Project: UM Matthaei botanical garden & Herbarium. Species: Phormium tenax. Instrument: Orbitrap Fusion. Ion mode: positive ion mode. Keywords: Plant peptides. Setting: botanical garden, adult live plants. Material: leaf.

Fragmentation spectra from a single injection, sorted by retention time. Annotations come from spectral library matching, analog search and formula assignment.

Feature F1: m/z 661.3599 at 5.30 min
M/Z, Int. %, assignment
69.034, 9, C4H5O+
85.029, 13, C4H5O2+
111.081, 100, C7H11O+
123.081, 18, C8H11O+
135.080, 9, C9H11O+
139.075, 36, C8H11O2+
147.117, 9, C11H15+
149.096, 14, C10H13O+
165.091, 13, C10H13O2+
175.112, 11, C12H15O+
187.113, 11, C13H15O+
189.128, 27, C13H17O+
309.185, 15, C21H25O2+
315.196, 10, C20H27O3+
323.202, 11, 
341.210, 13, C22H29O3+
369.206, 28, C23H29O4+
387.218, 19, C23H31O5+
439.286, 11, C28H39O4+
463.285, 12, C30H39O4+
481.294, 51, C30H41O5+
661.351, 21, 
Ion formula C36H53O11+; adduct and structure open. Class: Steroids and steroid derivatives.

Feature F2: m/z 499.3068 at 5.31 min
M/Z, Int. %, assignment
95.086, 13, C7H11+
97.065, 15, C6H9O+
109.102, 13, C8H13+
111.081, 100, C7H11O+
123.080, 27, C8H11O+
137.096, 18, C9H13O+
139.076, 46, C8H11O2+
165.090, 33, C10H13O2+
175.112, 17, C12H15O+
183.117, 19, C14H15+
187.112, 14, C13H15O+
189.128, 12, C13H17O+
281.189, 13, 
309.183, 13, 
315.195, 19, C20H27O3+
323.201, 29, C22H27O2+
341.210, 25, C22H29O3+
369.206, 51, C23H29O4+
387.216, 55, C23H31O5+
405.227, 12, C23H33O6+ (C7H10 lost)
481.294, 50, C30H41O5+ (H2O lost)
499.307, 58, C30H43O6+ (precursor)
Ion formula C30H43O6+; adduct and structure open. Class: Steroids and steroid derivatives.

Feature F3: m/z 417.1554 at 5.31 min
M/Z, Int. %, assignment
107.050, 3, 
123.118, 1, 
133.102, 2, 
167.070, 100, C9H11O3+
173.060, 15, C11H9O2+
181.050, 44, C9H9O4+
191.070, 10, C11H11O3+
195.066, 2, 
205.086, 7, C12H13O3+
207.066, 3, 
233.081, 17, C13H13O4+
235.096, 6, C13H15O4+
357.133, 2, 
374.832, 2, 
381.135, 2, 
387.143, 20, C21H23O7+ (CH2O lost)
399.141, 2, 
417.154, 38, C22H25O8+ (precursor)
Ion formula C22H25O8+; adduct and structure open.

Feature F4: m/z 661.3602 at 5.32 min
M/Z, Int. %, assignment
85.029, 10, C4H5O2+
111.081, 100, C7H11O+
123.081, 14, C8H11O+
139.076, 26, C8H11O2+
147.117, 7, C11H15+
149.096, 17, C10H13O+
165.091, 19, C10H13O2+
175.111, 8, C12H15O+
189.127, 18, C13H17O+
223.150, 9, 
281.191, 7, C20H25O+
309.185, 8, C21H25O2+
315.195, 13, C20H27O3+
341.213, 7, 
369.206, 24, C23H29O4+
387.216, 10, C23H31O5+
421.272, 10, 
439.286, 11, C28H39O4+
445.273, 10, 
463.285, 14, C30H39O4+
481.294, 37, C30H41O5+
661.364, 11, C36H53O11+ (precursor)
Ion formula C36H53O11+; adduct and structure open.

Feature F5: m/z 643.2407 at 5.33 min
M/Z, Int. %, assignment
81.034, 5, C5H5O+
137.060, 4, C8H9O2+
167.070, 51, C9H11O3+
177.055, 5, C10H9O3+
181.049, 100, C9H9O4+
190.205, 4, 
191.070, 96, C11H11O3+
193.049, 5, C10H9O4+
205.086, 7, C12H13O3+
207.066, 11, C11H11O4+
208.072, 7, 
209.080, 8, C11H13O4+
219.102, 8, C13H15O3+
225.076, 15, C11H13O5+
233.080, 16, C13H13O4+
235.096, 17, C13H15O4+
263.091, 29, C14H15O5+
325.108, 7, C19H17O5+
357.131, 10, 
385.127, 13, C21H21O7+
387.142, 12, 
417.153, 13, C22H25O8+
Ion C33H39O13+, likely [M+H]+ of C33H38O13; structure open. Class: Furanoid lignans.

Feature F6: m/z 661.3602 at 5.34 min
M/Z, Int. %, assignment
85.029, 12, C4H5O2+
109.101, 9, C8H13+
111.081, 100, C7H11O+
123.081, 20, C8H11O+
139.076, 28, C8H11O2+
149.097, 12, C10H13O+
165.091, 19, C10H13O2+
177.128, 8, C12H17O+
187.113, 11, C13H15O+
189.128, 22, C13H17O+
223.148, 11, C17H19+
233.154, 11, C15H21O2+
315.195, 14, C20H27O3+
341.210, 10, 
343.190, 8, C21H27O4+
369.207, 20, C23H29O4+
387.218, 10, C23H31O5+
439.284, 11, C28H39O4+
463.285, 17, C30H39O4+
481.293, 37, 
499.306, 13, C30H43O6+
661.354, 17, C36H53O11+ (precursor)
Ion formula C36H53O11+; adduct and structure open. Class: Steroids and steroid derivatives.

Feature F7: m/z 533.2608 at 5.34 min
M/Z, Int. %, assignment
61.029, 4, 
69.034, 4, 
85.029, 54, C4H5O2+
97.029, 18, C5H5O2+
99.044, 4, 
109.029, 8, C6H5O2+
117.932, 3, 
123.080, 4, C8H11O+
127.039, 24, C6H7O3+
135.080, 13, C9H11O+
135.117, 5, C10H15+
145.050, 35, C6H9O4+
165.127, 24, C11H17O+
191.143, 100, C13H19O+
193.159, 21, C13H21O+
201.053, 3, 
209.153, 17, C13H21O2+
285.076, 23, C16H13O5+
353.198, 4, 
356.701, 4, 
371.207, 6, C19H31O7+
409.327, 3, 
Ion formula C25H41O12+; adduct and structure open.

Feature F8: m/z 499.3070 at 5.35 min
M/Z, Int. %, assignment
95.050, 17, C6H7O+
97.065, 27, C6H9O+
111.081, 100, C7H11O+
113.060, 46, C6H9O2+
123.081, 28, C8H11O+
135.081, 17, C9H11O+
139.075, 56, C8H11O2+
159.117, 19, C12H15+
165.091, 43, C10H13O2+
187.111, 22, C13H15O+
189.128, 25, C13H17O+
283.170, 20, C19H23O2+
297.186, 17, C20H25O2+
315.195, 28, C20H27O3+
323.200, 20, C22H27O2+
341.211, 23, C22H29O3+
343.192, 18, C21H27O4+
369.205, 53, C23H29O4+
387.216, 40, C23H31O5+
463.287, 18, 
481.295, 69, C30H41O5+ (H2O lost)
499.307, 50, C30H43O6+ (precursor)
Ion formula C30H43O6+; adduct and structure open. Class: Steroids and steroid derivatives.

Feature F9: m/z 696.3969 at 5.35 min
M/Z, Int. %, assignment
95.050, 12, 
97.065, 8, 
111.081, 35, C7H11O+
113.060, 22, C6H9O2+
123.081, 11, 
137.096, 8, 
139.075, 31, C8H11O2+
165.091, 17, C10H13O2+
179.107, 7, 
189.127, 16, 
241.159, 12, C17H21O+
281.190, 7, 
325.215, 8, C22H29O2+
327.195, 8, 
369.206, 16, C23H29O4+
387.217, 19, C23H31O5+
403.263, 8, 
421.273, 12, 
445.274, 10, 
463.284, 32, 
481.295, 100, 
499.305, 79, C30H43O6+
C36H54O12, [M+NH4]+: arvenin III or an isomer (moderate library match). CC(C)(O)C=CC(=O)C(C)(O)C1C(O)CC2(C)C3CC=C4C(CC(OC5OC(CO)C(O)C(O)C5O)C(=O)C4(C)C)C3(C)C(=O)CC12C

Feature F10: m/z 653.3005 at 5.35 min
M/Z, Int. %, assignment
97.066, 5, C6H9O+
111.081, 5, C7H11O+
113.097, 4, C7H13O+
135.080, 6, C9H11O+
147.117, 5, 
151.112, 6, 
169.032, 7, 
171.117, 4, 
189.128, 7, 
197.028, 5, 
215.038, 4, 
257.048, 4, 
307.208, 7, C19H28FO2+
325.215, 13, 
343.226, 4, 
463.286, 7, 
481.296, 9, 
581.257, 15, 
599.271, 10, 
617.278, 100, C34H38FN4O6+ (2 H2O lost)
635.288, 85, C34H40FN4O7+ (H2O lost)
653.300, 12, C34H42FN4O8+ (precursor)
Formula C34H41FN4O8 ([M+H]+), rings plus double bonds: 16. No structure assigned.

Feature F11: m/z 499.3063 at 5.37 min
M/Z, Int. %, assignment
95.050, 23, C6H7O+
97.065, 29, C6H9O+
111.081, 100, C7H11O+
113.060, 46, C6H9O2+
123.081, 32, C8H11O+
135.080, 17, C9H11O+
137.096, 14, C9H13O+
139.075, 48, C8H11O2+
145.101, 14, C11H13+
165.091, 41, C10H13O2+
187.112, 18, C13H15O+
189.127, 27, C13H17O+
283.169, 17, C19H23O2+
297.186, 17, C20H25O2+
315.196, 24, C20H27O3+
323.200, 18, C22H27O2+
341.211, 23, C22H29O3+
369.206, 47, C23H29O4+
387.216, 37, C23H31O5+
463.284, 15, C30H39O4+ (2 H2O lost)
481.295, 92, C30H41O5+ (H2O lost)
499.304, 44, C30H43O6+ (precursor)
Ion formula C30H43O6+; adduct and structure open. Class: Steroids and steroid derivatives.

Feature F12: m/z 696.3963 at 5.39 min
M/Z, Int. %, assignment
64.950, 5, 
82.925, 5, 
95.050, 9, 
111.081, 27, C7H11O+
113.060, 9, C6H9O2+
123.081, 8, 
137.096, 8, 
139.075, 28, C8H11O2+
165.090, 10, C10H13O2+
189.128, 11, 
241.159, 8, C17H21O+
281.190, 9, 
283.172, 9, 
315.195, 8, 
323.199, 8, 
369.206, 15, C23H29O4+
387.217, 15, C23H31O5+
421.271, 8, 
445.272, 13, 
463.285, 22, 
481.295, 100, 
499.306, 83, C30H43O6+
Tentative: arvenin III (C36H54O12, [M+NH4]+), CC(C)(O)C=CC(=O)C(C)(O)C1C(O)CC2(C)C3CC=C4C(CC(OC5OC(CO)C(O)C(O)C5O)C(=O)C4(C)C)C3(C)C(=O)CC12C, or a close isomer.

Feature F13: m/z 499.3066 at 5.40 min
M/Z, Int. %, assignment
97.065, 20, C6H9O+
111.081, 100, C7H11O+
123.081, 29, C8H11O+
135.081, 17, C9H11O+
137.096, 13, C9H13O+
139.076, 53, C8H11O2+
165.091, 32, C10H13O2+
183.117, 21, C14H15+
187.112, 13, C13H15O+
283.169, 24, C19H23O2+
295.206, 13, C21H27O+
297.185, 13, C20H25O2+
315.196, 25, C20H27O3+
323.200, 16, C22H27O2+
337.067, 14, 
341.211, 29, C22H29O3+
369.208, 45, C23H29O4+
387.215, 42, 
413.215, 13, 
455.223, 48, 
481.296, 60, C30H41O5+ (H2O lost)
499.302, 48, C30H43O6+ (precursor)
Ion formula C30H43O6+; adduct and structure open. Class: Steroids and steroid derivatives.

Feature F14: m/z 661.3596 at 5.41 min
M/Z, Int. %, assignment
85.029, 15, C4H5O2+
95.086, 8, C7H11+
111.081, 100, C7H11O+
123.081, 23, C8H11O+
127.039, 11, C6H7O3+
139.075, 49, C8H11O2+
165.091, 21, C10H13O2+
171.117, 12, C13H15+
175.112, 12, C12H15O+
183.117, 11, C14H15+
187.111, 12, C13H15O+
189.128, 21, C13H17O+
233.153, 8, 
323.200, 15, C22H27O2+
341.211, 13, C22H29O3+
369.207, 22, C23H29O4+
387.217, 17, C23H31O5+
403.262, 9, C28H35O2+
439.285, 9, C28H39O4+
463.286, 13, C30H39O4+
481.295, 40, C30H41O5+
661.360, 22, C36H53O11+ (precursor)
Ion formula C36H53O11+; adduct and structure open.

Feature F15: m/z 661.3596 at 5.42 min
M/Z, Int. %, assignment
85.029, 13, C4H5O2+
111.081, 100, C7H11O+
123.081, 18, C8H11O+
137.096, 10, C9H13O+
139.075, 38, C8H11O2+
165.091, 17, C10H13O2+
175.112, 11, C12H15O+
187.112, 12, C13H15O+
189.127, 26, C13H17O+
265.159, 10, C19H21O+
283.169, 11, C19H23O2+
309.185, 12, C21H25O2+
323.201, 11, C22H27O2+
327.196, 10, C21H27O3+
341.211, 17, C22H29O3+
369.205, 28, C23H29O4+
387.217, 19, C23H31O5+
421.275, 12, C28H37O3+
439.282, 17, 
463.286, 20, C30H39O4+
481.295, 32, C30H41O5+
661.358, 16, C36H53O11+ (precursor)
Ion formula C36H53O11+; adduct and structure open. Class: Steroids and steroid derivatives.

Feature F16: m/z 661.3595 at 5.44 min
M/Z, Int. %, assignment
85.029, 15, C4H5O2+
111.081, 100, C7H11O+
123.081, 15, C8H11O+
137.096, 9, C9H13O+
139.075, 40, C8H11O2+
149.096, 10, C10H13O+
165.091, 21, C10H13O2+
187.112, 13, C13H15O+
189.127, 27, C13H17O+
233.154, 11, C15H21O2+
297.185, 9, C20H25O2+
309.185, 9, C21H25O2+
315.196, 9, C20H27O3+
323.201, 15, C22H27O2+
341.211, 14, C22H29O3+
369.206, 24, C23H29O4+
387.217, 17, C23H31O5+
421.274, 12, C28H37O3+
439.284, 14, C28H39O4+
463.285, 19, C30H39O4+
481.295, 36, C30H41O5+
661.364, 14, C36H53O11+ (precursor)
Ion formula C36H53O11+; adduct and structure open. Class: Steroids and steroid derivatives.

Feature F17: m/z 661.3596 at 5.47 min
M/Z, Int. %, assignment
85.029, 15, C4H5O2+
111.081, 100, C7H11O+
123.081, 22, C8H11O+
139.075, 35, C8H11O2+
149.096, 9, C10H13O+
165.091, 18, C10H13O2+
175.112, 8, C12H15O+
187.112, 17, C13H15O+
189.128, 24, C13H17O+
233.152, 8, 
309.184, 11, C21H25O2+
315.196, 11, C20H27O3+
323.201, 11, C22H27O2+
327.194, 9, 
341.211, 12, C22H29O3+
369.206, 23, C23H29O4+
387.217, 14, C23H31O5+
421.275, 11, C28H37O3+
439.285, 13, C28H39O4+
463.283, 20, C30H39O4+
481.295, 37, C30H41O5+
661.358, 16, C36H53O11+ (precursor)
Ion formula C36H53O11+; adduct and structure open.

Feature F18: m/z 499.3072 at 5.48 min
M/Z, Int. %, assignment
111.081, 100, C7H11O+
123.081, 24, C8H11O+
131.050, 20, C9H7O+
139.075, 52, C8H11O2+
149.097, 15, C10H13O+
151.076, 29, C9H11O2+
165.091, 34, C10H13O2+
177.091, 12, C11H13O2+
183.118, 13, C14H15+
187.113, 18, C13H15O+
206.045, 30, 
207.049, 26, 
283.171, 22, 
315.197, 26, 
323.202, 17, 
331.100, 68, 
341.213, 18, 
369.207, 57, C23H29O4+
387.217, 39, C23H31O5+
455.225, 16, 
481.296, 43, C30H41O5+ (H2O lost)
499.301, 49, C30H43O6+ (precursor)
Ion formula C30H43O6+; adduct and structure open. Class: Steroids and steroid derivatives.
Structure candidates, most likely first: Cucurbitacin D, CC(C)(O)C=CC(=O)C(C)(O)C1C(O)CC2(C)C3CC=C4C(CC(O)C(=O)C4(C)C)C3(C)C(=O)CC12C as [M+H-H2O]+: 15%; C=C(C)C=CC(=O)C(C)(O)C1C(O)CC2(C)C3CC=C4C(CC(O)C(=O)C4(C)C)C3(C)C(=O)CC12C as [M+H]+: 12%; not listed: 73%

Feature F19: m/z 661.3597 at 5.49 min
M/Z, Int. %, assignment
85.029, 15, C4H5O2+
111.081, 100, C7H11O+
123.081, 20, C8H11O+
137.096, 9, C9H13O+
139.075, 33, C8H11O2+
147.117, 9, C11H15+
165.091, 19, C10H13O2+
175.112, 9, C12H15O+
183.117, 9, C14H15+
187.112, 14, C13H15O+
189.127, 28, C13H17O+
309.186, 12, C21H25O2+
315.196, 13, C20H27O3+
323.201, 13, C22H27O2+
341.210, 12, C22H29O3+
369.205, 24, C23H29O4+
387.216, 15, C23H31O5+
421.273, 11, C28H37O3+
439.283, 13, C28H39O4+
463.284, 19, C30H39O4+
481.295, 39, C30H41O5+
661.358, 16, C36H53O11+ (precursor)
Ion formula C36H53O11+; adduct and structure open. Class: Steroids and steroid derivatives.

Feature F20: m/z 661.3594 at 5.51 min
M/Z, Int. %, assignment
85.029, 12, C4H5O2+
111.081, 100, C7H11O+
123.080, 16, C8H11O+
139.075, 34, C8H11O2+
165.091, 18, C10H13O2+
175.112, 9, C12H15O+
187.112, 14, C13H15O+
189.128, 29, C13H17O+
233.153, 9, C15H21O2+
309.185, 11, C21H25O2+
315.196, 15, C20H27O3+
323.200, 11, C22H27O2+
327.195, 9, C21H27O3+
341.209, 11, 
369.205, 19, C23H29O4+
387.218, 12, C23H31O5+
403.263, 9, C28H35O2+
421.273, 11, C28H37O3+
439.283, 15, C28H39O4+
463.285, 19, C30H39O4+
481.295, 34, C30H41O5+
661.360, 14, C36H53O11+ (precursor)
Ion formula C36H53O11+; adduct and structure open.

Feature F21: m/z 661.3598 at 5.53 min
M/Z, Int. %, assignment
85.029, 13, C4H5O2+
111.081, 100, C7H11O+
123.081, 21, C8H11O+
135.081, 8, C9H11O+
139.075, 31, C8H11O2+
147.117, 9, C11H15+
165.091, 22, C10H13O2+
175.112, 9, C12H15O+
187.112, 13, C13H15O+
189.127, 27, C13H17O+
231.138, 8, C15H19O2+
233.154, 7, C15H21O2+
315.196, 10, C20H27O3+
323.200, 15, C22H27O2+
341.211, 12, C22H29O3+
369.206, 25, C23H29O4+
387.217, 14, C23H31O5+
421.272, 15, C28H37O3+
439.285, 12, C28H39O4+
463.286, 22, C30H39O4+
481.296, 39, C30H41O5+
661.357, 15, C36H53O11+ (precursor)
Ion formula C36H53O11+; adduct and structure open. Class: Steroids and steroid derivatives.

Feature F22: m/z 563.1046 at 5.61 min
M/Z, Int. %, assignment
61.029, 35, C2H5O2+
85.029, 8, C4H5O2+
97.029, 7, C5H5O2+
141.018, 31, C6H5O4+
161.061, 4, 
183.029, 15, C8H7O5+
261.060, 5, C10H13O8+
301.073, 4, 
303.050, 100, C15H11O7+
315.086, 6, C17H15O6+
455.026, 5, 
Ion C25H23O15+, likely [M+H]+ of C25H22O15; structure open. Class: Flavonoids.
Structure candidates for C25H22O15 [M+H]+, most likely first: CC(=O)OC1C(C(=O)O)OC(Oc2c(-c3ccc(O)c(O)c3)oc3cc(O)cc(O)c3c2=O)C(O)C1OC(C)=O (in silico): 11%; not listed: 89%

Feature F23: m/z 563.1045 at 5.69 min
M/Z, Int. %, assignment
60.889, 1, 
61.029, 23, C2H5O2+
85.029, 8, C4H5O2+
97.029, 3, 
99.033, 1, 
110.904, 1, 
113.024, 18, C5H5O3+
141.018, 3, 
201.040, 4, C8H9O6+
218.985, 1, 
261.059, 1, 
261.725, 1, 
303.050, 100, C15H11O7+
315.086, 21, C17H15O6+
339.051, 1, 
362.954, 1, 
Ion formula C25H23O15+; adduct and structure open. Class: Flavonoids.

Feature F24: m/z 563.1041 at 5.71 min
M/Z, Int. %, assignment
51.000, 2, 
61.029, 23, C2H5O2+
85.029, 9, C4H5O2+
97.029, 4, 
113.023, 14, C5H5O3+
116.154, 2, 
200.813, 2, 
201.040, 4, C8H9O6+
274.874, 2, 
303.050, 100, C15H11O7+
315.086, 42, C17H15O6+
394.956, 2, 
Ion formula C25H23O15+; adduct and structure open. Class: Flavonoids.

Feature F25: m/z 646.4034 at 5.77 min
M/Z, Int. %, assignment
70.953, 4, 
72.071, 4, 
75.027, 4, 
89.060, 21, C4H9O2+
133.086, 20, C6H13O3+
177.113, 5, C8H17O4+
210.044, 4, 
215.128, 100, C11H19O4+
259.154, 20, C13H23O5+
303.181, 18, C15H27O6+
347.206, 7, C17H31O7+
352.052, 5, 
626.689, 6, 
Ion C29H60NO14+, likely [M+NH4]+ of C29H56O14; structure open.
Structure candidates for C29H56O14 [M+NH4]+, most likely first: O=C(O)CCCCCCCC(=O)OCCOCCOCCOCCOCCOCCOCCOCCOCCOCCO (in silico): 16%; not listed: 84%
